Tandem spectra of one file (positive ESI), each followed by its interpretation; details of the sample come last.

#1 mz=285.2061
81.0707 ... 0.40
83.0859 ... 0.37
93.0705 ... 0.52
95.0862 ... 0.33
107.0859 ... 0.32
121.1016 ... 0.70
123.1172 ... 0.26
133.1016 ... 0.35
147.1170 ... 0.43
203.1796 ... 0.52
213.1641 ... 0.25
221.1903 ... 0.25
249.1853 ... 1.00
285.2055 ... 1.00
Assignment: The ion is C16H29O4+. Retention time: 287 s.

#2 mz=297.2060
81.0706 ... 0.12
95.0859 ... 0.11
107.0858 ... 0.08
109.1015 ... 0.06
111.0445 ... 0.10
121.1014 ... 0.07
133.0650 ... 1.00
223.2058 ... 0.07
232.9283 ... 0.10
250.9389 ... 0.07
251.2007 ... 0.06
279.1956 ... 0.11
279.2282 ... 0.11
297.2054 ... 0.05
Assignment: Best formula C17H28O4 as [M+H]+; not identified further. Retention time: 321 s.

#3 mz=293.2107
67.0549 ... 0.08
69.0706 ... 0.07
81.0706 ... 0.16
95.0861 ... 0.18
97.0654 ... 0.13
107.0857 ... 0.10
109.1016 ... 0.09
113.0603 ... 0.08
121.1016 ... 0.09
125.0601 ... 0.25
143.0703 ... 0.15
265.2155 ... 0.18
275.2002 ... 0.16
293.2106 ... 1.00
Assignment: The ion is C18H29O3+. Retention time: 330 s.

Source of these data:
Source: Homo sapiens
MS platform: Q Exactive
Run details: clinical group: healthy; extract: methanol-water (4:1); material: cerebrospinal fluid; method: C18 reverse phase, positive mode, Q Exactive
Title: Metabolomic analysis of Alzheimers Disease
